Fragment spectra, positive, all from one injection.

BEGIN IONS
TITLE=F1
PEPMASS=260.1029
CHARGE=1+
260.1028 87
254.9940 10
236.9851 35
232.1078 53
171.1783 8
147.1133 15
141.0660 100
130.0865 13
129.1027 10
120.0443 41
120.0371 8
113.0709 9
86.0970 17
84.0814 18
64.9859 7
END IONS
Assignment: Best formula C13H13N3O3 as [M+H]+; not identified further. It comes off at 81 s.
Peak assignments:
84.0814 C5H10N+
113.0709 C5H9N2O+
120.0443 C7H6NO+
141.0660 C6H9N2O2+
232.1078 C12H14N3O2+ (loss of CO)
260.1028 precursor

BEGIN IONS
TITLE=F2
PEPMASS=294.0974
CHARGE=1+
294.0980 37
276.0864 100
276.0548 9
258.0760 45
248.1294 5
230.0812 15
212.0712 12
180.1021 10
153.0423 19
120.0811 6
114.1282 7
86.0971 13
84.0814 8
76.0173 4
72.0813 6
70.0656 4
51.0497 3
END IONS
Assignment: Ion formula probably C14H16NO6+. Likely class: Carboxylic acids and derivatives. Confidence 0.81. It comes off at 83 s.
Peak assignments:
70.0656 C4H8N+
72.0813 C4H10N+
84.0814 C5H10N+
120.0811 C8H10N+
153.0423 C7H7NO3+•
180.1021 C10H14NO2+
212.0712 C13H10NO2+ (loss of CH6O4)
230.0812 C13H12NO3+ (loss of CH2O2 + H2O)
258.0760 C14H12NO4+ (loss of 2 H2O)
276.0864 C14H14NO5+ (loss of H2O)
294.0980 precursor

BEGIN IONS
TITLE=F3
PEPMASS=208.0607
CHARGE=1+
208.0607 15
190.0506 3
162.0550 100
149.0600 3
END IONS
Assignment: Likely formula C10H9NO4 ([M+H]+, ion C10H10NO4+). Confidence 0.95. It comes off at 83 s.
Chance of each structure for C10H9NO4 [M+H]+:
2-(6-hydroxy-2-oxo-1,3-dihydroindol-3-yl)acetic acid, O=C(O)CC1C(=O)Nc2cc(O)ccc21 (0.08)
2-(7-hydroxy-2-oxo-1,3-dihydroindol-3-yl)acetic acid, O=C(O)CC1C(=O)Nc2c(O)cccc21 (0.07)
2-(5-hydroxy-2-oxo-1,3-dihydroindol-3-yl)acetic acid, O=C(O)CC1C(=O)Nc2ccc(O)cc21 (in silico) (0.05)
something else (0.80)
Peak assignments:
162.0550 C9H8NO2+ (loss of CH2O2)
208.0607 precursor

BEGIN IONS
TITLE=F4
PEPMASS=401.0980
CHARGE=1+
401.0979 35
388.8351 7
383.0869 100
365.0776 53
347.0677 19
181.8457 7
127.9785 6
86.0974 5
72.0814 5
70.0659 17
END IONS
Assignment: C19H17N2O8+ fits the precursor and fragments; [M+H]+ of C19H16N2O8. Structure not assigned. It comes off at 85 s.
Peak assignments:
70.0659 C4H8N+
347.0677 C19H11N2O5+ (loss of 3 H2O)
365.0776 C19H13N2O6+ (loss of 2 H2O)
383.0869 C19H15N2O7+ (loss of H2O)
401.0979 precursor

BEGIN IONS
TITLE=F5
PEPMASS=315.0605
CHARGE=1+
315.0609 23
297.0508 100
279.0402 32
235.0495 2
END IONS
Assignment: Likely formula C15H10N2O6 ([M+H]+, ion C15H11N2O6+). Confidence 0.96. It comes off at 88 s.
Peak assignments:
297.0508 C15H9N2O5+ (loss of H2O)
315.0609 precursor

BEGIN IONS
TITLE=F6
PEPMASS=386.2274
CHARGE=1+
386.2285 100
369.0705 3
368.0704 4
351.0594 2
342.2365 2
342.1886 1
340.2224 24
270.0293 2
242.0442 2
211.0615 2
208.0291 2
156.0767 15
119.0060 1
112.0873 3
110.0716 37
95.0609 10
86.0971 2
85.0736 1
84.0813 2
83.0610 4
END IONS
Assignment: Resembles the [M+H]+ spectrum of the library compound (CCCCCC(C)NC(Cc1cnc[nH]1)C(=O)O, m/z 254.1863); the precursor differs by +C5H8O4. So [M+H]+ of C18H31N3O6. The scaffold is a hypothesis. It comes off at 90 s.
Peak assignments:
83.0610 C4H7N2+
95.0609 C5H7N2+
110.0716 C5H8N3+
112.0873 C5H10N3+
156.0767 C6H10N3O2+
340.2224 C17H30N3O4+ (loss of CH2O2)
386.2285 precursor

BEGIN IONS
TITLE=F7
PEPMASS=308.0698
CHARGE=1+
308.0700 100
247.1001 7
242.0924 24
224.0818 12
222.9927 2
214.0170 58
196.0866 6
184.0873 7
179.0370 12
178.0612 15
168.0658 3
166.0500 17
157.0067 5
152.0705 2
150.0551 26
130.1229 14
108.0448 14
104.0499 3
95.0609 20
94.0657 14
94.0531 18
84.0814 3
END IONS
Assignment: Likely formula C13H13N3O4S ([M+H]+, ion C13H14N3O4S+). Likely class: Benzene and substituted derivatives. Confidence 0.97. It comes off at 91 s.
Chance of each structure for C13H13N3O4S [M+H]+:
O=C(CO)Nc1ccc(S(=O)(=O)Nc2ccccn2)cc1 (in silico) (0.22)
something else (0.78)
Peak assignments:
84.0814 C5H10N+
94.0531 C5H6N2+•
94.0657 C6H8N+
95.0609 C5H7N2+
104.0499 C7H6N+
108.0448 C6H6NO+
150.0551 C8H8NO2+
157.0067 C5H5N2O2S+
166.0500 C8H8NO3+
168.0658 C8H10NO3+
178.0612 C8H8N3O2+
184.0873 C11H10N3+
196.0866 C12H10N3+
214.0170 C8H8NO4S+ (loss of C5H6N2)
224.0818 C13H10N3O+ (loss of H4O3S)
242.0924 C13H12N3O2+ (loss of H2O2S)
308.0700 precursor

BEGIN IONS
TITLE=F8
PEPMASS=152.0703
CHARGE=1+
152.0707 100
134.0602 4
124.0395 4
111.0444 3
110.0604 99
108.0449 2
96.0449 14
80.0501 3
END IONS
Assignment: Composition C8H10NO2+; not identified further. Confidence 1.00. It comes off at 91 s.
Peak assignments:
96.0449 C5H6NO+ (loss of C3H4O)
110.0604 C6H8NO+ (loss of C2H2O)
124.0395 C6H6NO2+ (loss of C2H4)
134.0602 C8H8NO+ (loss of H2O)
152.0707 precursor

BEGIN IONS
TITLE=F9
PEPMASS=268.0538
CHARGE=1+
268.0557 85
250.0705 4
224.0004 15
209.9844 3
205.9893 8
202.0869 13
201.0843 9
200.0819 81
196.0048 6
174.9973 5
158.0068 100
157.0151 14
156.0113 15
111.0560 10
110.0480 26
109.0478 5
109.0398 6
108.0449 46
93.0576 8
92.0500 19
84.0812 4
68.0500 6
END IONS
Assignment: Ion C14H10N3OS+; neutral C14H9N3OS, RDBE 12; structure open. It comes off at 99 s.
Peak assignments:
92.0500 C6H6N+
108.0449 C6H6NO+
109.0398 C5H5N2O+
268.0557 precursor

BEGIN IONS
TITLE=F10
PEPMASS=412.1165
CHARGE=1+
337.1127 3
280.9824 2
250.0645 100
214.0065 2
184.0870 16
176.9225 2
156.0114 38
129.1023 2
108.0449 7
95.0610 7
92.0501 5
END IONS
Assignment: Likely formula C17H21N3O7S ([M+H]+, ion C17H22N3O7S+). Confidence 0.98. It comes off at 102 s.
Chance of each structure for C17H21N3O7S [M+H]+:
O=S(=O)(Nc1ccccn1)c1ccc(NC2OC(CO)C(O)C(O)C2O)cc1 (0.25)
Nc1ccc(S(=O)(=O)N(c2ccccn2)C2OC(CO)C(O)C(O)C2O)cc1 (in silico) (0.05)
something else (0.70)
Peak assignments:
92.0501 C6H6N+
95.0610 C5H7N2+
108.0449 C6H6NO+
156.0114 C6H6NO2S+
184.0870 C11H10N3+
250.0645 C11H12N3O2S+

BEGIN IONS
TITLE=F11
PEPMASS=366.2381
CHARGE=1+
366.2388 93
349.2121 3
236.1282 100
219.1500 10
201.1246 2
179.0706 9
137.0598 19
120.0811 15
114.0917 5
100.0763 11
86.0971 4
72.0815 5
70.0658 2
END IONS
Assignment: Likely formula C19H31N3O4 ([M+H]+, ion C19H32N3O4+). Confidence 0.90. It comes off at 102 s.
Chance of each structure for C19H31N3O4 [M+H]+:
COc1cc(CCC(=O)NCCCNCCCCNC(C)=O)ccc1O (in silico) (0.13)
COc1cc(CCC(=O)NCCCCNCCCNC(C)=O)ccc1O (in silico) (0.04)
something else (0.83)
Peak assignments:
72.0815 C4H10N+
100.0763 C5H10NO+
114.0917 C6H12NO+
120.0811 C8H10N+
137.0598 C8H9O2+
179.0706 C10H11O3+
219.1500 C13H19N2O+
236.1282 C13H18NO3+
366.2388 precursor

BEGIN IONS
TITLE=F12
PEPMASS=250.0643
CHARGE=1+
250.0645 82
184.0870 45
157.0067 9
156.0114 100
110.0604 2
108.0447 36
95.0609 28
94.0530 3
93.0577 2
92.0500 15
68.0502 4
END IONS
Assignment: Neutral formula C11H11N3O2S ([M+H]+); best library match Sulfapyridine, SMILES Nc1ccc(S(=O)(=O)Nc2ccccn2)cc1. Co-elutes with F10, which gives this ion as a fragment: possibly formed in the source. It comes off at 103 s.
Peak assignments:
92.0500 C6H6N+ from *c1ccc(N)cc1
95.0609 C5H7N2+ from *Nc1ccccn1
108.0447 C6H6NO+
156.0114 C6H6NO2S+ from *S(=O)(=O)c1ccc(N)cc1
157.0067 C5H5N2O2S+ from *S(=O)(=O)Nc1ccccn1
184.0870 C11H10N3+ (loss of H2O2S)
250.0645 precursor

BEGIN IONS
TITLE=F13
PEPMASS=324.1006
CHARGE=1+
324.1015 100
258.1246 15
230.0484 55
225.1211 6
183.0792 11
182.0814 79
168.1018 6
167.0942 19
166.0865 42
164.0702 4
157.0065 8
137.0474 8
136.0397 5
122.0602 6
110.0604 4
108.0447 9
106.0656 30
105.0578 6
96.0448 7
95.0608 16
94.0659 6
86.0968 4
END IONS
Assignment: Likely formula C14H17N3O4S ([M+H]+, ion C14H18N3O4S+). Confidence 0.98. It comes off at 108 s.
Chance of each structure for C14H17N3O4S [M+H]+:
O=S(=O)(Nc1ccccn1)c1ccc(NCC(O)CO)cc1 (in silico) (0.21)
something else (0.79)
Peak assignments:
86.0968 C5H12N+
94.0659 C6H8N+
95.0608 C5H7N2+
96.0448 C5H6NO+
106.0656 C7H8N+
108.0447 C6H6NO+
110.0604 C6H8NO+
122.0602 C7H8NO+
136.0397 C7H6NO2+
137.0474 C7H7NO2+•
157.0065 C5H5N2O2S+
164.0702 C9H10NO2+
166.0865 C9H12NO2+
167.0942 C9H13NO2+•
168.1018 C9H14NO2+
182.0814 C9H12NO3+
230.0484 C9H12NO4S+ (loss of C5H6N2)
258.1246 C14H16N3O2+ (loss of H2O2S)
324.1015 precursor

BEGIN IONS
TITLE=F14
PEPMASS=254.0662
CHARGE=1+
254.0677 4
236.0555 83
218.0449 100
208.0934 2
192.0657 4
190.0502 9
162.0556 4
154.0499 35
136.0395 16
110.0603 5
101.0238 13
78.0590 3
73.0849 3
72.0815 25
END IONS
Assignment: Likely formula C11H11NO6 ([M+H]+, ion C11H12NO6+). Confidence 0.99. It comes off at 109 s.
Chance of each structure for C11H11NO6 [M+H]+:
5-(3-carboxypropanoylamino)-2-hydroxybenzoic acid, O=C(O)CCC(=O)Nc1ccc(O)c(C(=O)O)c1 (0.49)
4-(3-carboxypropanoylamino)-2-hydroxybenzoic acid, O=C(O)CCC(=O)Nc1ccc(C(=O)O)c(O)c1 (0.12)
something else (0.39)
Peak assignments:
101.0238 C4H5O3+
110.0603 C6H8NO+
136.0395 C7H6NO2+
154.0499 C7H8NO3+
190.0502 C10H8NO3+ (loss of CH2O2 + H2O)
192.0657 C10H10NO3+ (loss of CH2O3)
218.0449 C11H8NO4+ (loss of 2 H2O)
236.0555 C11H10NO5+ (loss of H2O)
254.0677 precursor

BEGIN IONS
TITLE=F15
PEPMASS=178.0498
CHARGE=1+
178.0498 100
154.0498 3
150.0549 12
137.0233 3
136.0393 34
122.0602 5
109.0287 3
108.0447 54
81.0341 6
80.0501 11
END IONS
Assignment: Composition C9H8NO3+; not identified further. Confidence 1.00. It comes off at 109 s.
Peak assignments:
80.0501 C5H6N+ (loss of C4H2O3)
81.0341 C5H5O+ (loss of C4H3NO2)
108.0447 C6H6NO+ (loss of C3H2O2)
109.0287 C6H5O2+ (loss of C3H3NO)
122.0602 C7H8NO+ (loss of C2O2)
136.0393 C7H6NO2+ (loss of C2H2O)
137.0233 C7H5O3+ (loss of C2H3N)
150.0549 C8H8NO2+ (loss of CO)
178.0498 precursor

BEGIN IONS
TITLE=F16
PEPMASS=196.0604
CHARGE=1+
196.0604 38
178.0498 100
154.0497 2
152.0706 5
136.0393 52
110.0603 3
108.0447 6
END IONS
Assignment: Likely formula C9H9NO4 ([M+H]+, ion C9H10NO4+). Confidence 0.97. It comes off at 110 s.
Peak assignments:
108.0447 C6H6NO+ (loss of C3H4O3)
136.0393 C7H6NO2+ (loss of C2H4O2)
152.0706 C8H10NO2+ (loss of CO2)
178.0498 C9H8NO3+ (loss of H2O)
196.0604 precursor

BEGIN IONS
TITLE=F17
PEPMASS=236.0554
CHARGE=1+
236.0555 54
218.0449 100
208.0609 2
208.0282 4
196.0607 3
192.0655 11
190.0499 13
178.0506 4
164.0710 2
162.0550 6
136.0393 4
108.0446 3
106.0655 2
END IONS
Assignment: Composition C11H10NO5+; not identified further. Confidence 1.00. Possibly an in-source product of F14. It comes off at 110 s.
Peak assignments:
136.0393 C7H6NO2+
162.0550 C9H8NO2+ (loss of C2H2O3)
178.0506 C9H8NO3+ (loss of C2H2O2)
190.0499 C10H8NO3+ (loss of CH2O2)
192.0655 C10H10NO3+ (loss of CO2)
218.0449 C11H8NO4+ (loss of H2O)
236.0555 precursor

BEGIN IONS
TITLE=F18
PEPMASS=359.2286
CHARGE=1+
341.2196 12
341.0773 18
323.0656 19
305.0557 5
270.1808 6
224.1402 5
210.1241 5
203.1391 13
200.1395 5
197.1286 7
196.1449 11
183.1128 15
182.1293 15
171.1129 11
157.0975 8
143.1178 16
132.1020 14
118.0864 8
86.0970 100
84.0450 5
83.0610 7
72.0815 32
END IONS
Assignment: Likely formula C16H30N4O5 ([M+H]+, ion C16H31N4O5+). Confidence 0.94. It comes off at 112 s.
Peak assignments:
72.0815 C4H10N+
83.0610 C4H7N2+
84.0450 C4H6NO+
86.0970 C5H12N+
118.0864 C5H12NO2+
132.1020 C6H14NO2+
143.1178 C7H15N2O+
157.0975 C7H13N2O2+
171.1129 C8H15N2O2+
182.1293 C9H16N3O+
183.1128 C9H15N2O2+
196.1449 C10H18N3O+
197.1286 C10H17N2O2+
200.1395 C9H18N3O2+
203.1391 C9H19N2O3+
210.1241 C10H16N3O2+
224.1402 C11H18N3O2+
270.1808 C13H24N3O3+ (loss of C3H7NO2)
341.2196 C16H29N4O4+ (loss of H2O)

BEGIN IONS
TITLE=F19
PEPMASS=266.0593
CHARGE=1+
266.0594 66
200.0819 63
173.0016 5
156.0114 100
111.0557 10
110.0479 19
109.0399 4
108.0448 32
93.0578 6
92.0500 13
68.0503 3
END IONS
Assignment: Likely formula C11H11N3O3S ([M+H]+, ion C11H12N3O3S+). Confidence 0.99. It comes off at 115 s.
Chance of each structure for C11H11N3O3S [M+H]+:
5-Hydroxysulfapyridine, Nc1ccc(S(=O)(=O)Nc2ccc(O)cn2)cc1 (0.36)
Nc1ccc(S(=O)(=O)Nc2ncccc2O)cc1 (in silico) (0.05)
something else (0.59)
Peak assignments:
92.0500 C6H6N+
108.0448 C6H6NO+
110.0479 C5H6N2O+•
111.0557 C5H7N2O+
156.0114 C6H6NO2S+
173.0016 C5H5N2O3S+ (loss of C6H7N)
200.0819 C11H10N3O+ (loss of H2O2S)
266.0594 precursor

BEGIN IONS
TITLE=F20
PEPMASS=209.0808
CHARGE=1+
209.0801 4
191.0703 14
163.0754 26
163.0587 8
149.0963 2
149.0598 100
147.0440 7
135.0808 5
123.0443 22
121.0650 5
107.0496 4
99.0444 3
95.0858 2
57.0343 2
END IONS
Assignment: Composition C11H13O4+; not identified further. Confidence 1.00. It comes off at 117 s.
Peak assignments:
121.0650 C8H9O+ (loss of C3H4O3)
123.0443 C7H7O2+ (loss of C4H6O2)
135.0808 C9H11O+ (loss of C2H2O3)
147.0440 C9H7O2+ (loss of C2H6O2)
149.0598 C9H9O2+ (loss of C2H4O2)
163.0754 C10H11O2+ (loss of CH2O2)
191.0703 C11H11O3+ (loss of H2O)
209.0801 precursor

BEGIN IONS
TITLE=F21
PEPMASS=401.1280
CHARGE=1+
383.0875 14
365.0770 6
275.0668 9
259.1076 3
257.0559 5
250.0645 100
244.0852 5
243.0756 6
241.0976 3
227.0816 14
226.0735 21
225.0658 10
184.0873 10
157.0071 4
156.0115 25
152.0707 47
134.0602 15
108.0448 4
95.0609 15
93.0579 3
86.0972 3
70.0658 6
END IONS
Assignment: Likely formula C19H20N4O4S ([M+H]+, ion C19H21N4O4S+). Confidence 0.94. It comes off at 118 s.
Chance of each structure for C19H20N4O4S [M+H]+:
Cc1ncc(CO)c(CNc2ccc(S(=O)(=O)Nc3ccccn3)cc2)c1O (in silico) (0.22)
something else (0.78)
Peak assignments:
70.0658 C4H8N+
95.0609 C5H7N2+
134.0602 C8H8NO+
152.0707 C8H10NO2+
156.0115 C6H6NO2S+
184.0873 C11H10N3+
250.0645 C11H12N3O2S+
257.0559 C13H9N2O4+

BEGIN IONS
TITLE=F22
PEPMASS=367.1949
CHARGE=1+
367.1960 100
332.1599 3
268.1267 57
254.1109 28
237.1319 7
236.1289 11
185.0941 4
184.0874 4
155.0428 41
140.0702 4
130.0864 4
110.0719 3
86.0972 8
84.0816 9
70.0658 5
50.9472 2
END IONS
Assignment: Likely formula C15H28N4O5 ([M+Na]+, ion C15H28N4NaO5+). Confidence 0.93. It comes off at 118 s.
Peak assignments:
70.0658 C4H8N+
84.0816 C5H10N+
86.0972 C5H12N+
110.0719 C5H8N3+
130.0864 C6H12NO2+
140.0702 C7H10NO2+
155.0428 C4H8N2NaO3+
184.0874 C11H10N3+
185.0941 C11H14NaO+
236.1289 C13H18NO3+
237.1319 C9H18N4NaO2+
254.1109 C9H17N3NaO4+
268.1267 C10H19N3NaO4+ (loss of C5H9NO)
367.1960 precursor

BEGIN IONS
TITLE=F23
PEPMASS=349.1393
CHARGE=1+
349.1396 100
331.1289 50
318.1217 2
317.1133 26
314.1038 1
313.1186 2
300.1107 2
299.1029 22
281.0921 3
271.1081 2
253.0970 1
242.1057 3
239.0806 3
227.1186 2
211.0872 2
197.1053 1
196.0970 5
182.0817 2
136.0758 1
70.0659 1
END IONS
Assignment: Likely formula C17H20N2O6 ([M+H]+, ion C17H21N2O6+). Confidence 0.86. It comes off at 122 s.
Peak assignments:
196.0970 C10H14NO3+
271.1081 C15H15N2O3+ (loss of C2H6O3)
281.0921 C16H13N2O3+ (loss of CH8O3)
299.1029 C16H15N2O4+ (loss of CH6O2)
317.1133 C16H17N2O5+ (loss of CH4O)
331.1289 C17H19N2O5+ (loss of H2O)
349.1396 precursor

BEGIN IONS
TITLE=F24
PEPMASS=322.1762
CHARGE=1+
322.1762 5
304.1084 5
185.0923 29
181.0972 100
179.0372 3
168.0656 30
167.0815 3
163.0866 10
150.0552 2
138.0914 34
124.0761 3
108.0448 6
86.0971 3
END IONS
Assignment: Ion formula probably C16H24N3O4+. Another ion of the same compound would help confirm this. Confidence 0.50. It comes off at 122 s.
Peak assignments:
108.0448 C6H6NO+
138.0914 C8H12NO+
163.0866 C9H11N2O+
168.0656 C8H10NO3+
181.0972 C9H13N2O2+
185.0923 C8H13N2O3+
322.1762 precursor

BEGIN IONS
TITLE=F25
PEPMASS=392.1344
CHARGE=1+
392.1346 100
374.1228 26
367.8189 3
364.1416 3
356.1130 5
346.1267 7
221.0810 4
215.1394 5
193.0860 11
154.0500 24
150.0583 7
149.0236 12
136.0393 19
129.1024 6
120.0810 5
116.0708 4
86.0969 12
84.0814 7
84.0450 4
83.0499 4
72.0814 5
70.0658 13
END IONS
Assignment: Ion formula probably C19H22NO8+. Confidence 0.59. It comes off at 122 s.
Peak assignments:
70.0658 C4H8N+
72.0814 C4H10N+
83.0499 C5H7O+
84.0450 C4H6NO+
84.0814 C5H10N+
86.0969 C5H12N+
116.0708 C5H10NO2+
120.0810 C8H10N+
136.0393 C7H6NO2+
149.0236 C8H5O3+
154.0500 C7H8NO3+
193.0860 C11H13O3+
221.0810 C12H13O4+
356.1130 C19H18NO6+ (loss of 2 H2O)
374.1228 C19H20NO7+ (loss of H2O)
392.1346 precursor

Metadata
Organism: Homo sapiens
Mass spectrometer: Q Exactive
Time: visit T3
Clinical group: rheumatoid arthritis
Material: feces
Extract: methanol-water (1:1)
Method: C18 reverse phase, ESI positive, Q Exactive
Treatment: anti-inflammatory diet
Data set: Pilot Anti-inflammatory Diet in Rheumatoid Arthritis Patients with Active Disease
Tags: rheumatoid arthritis, diet
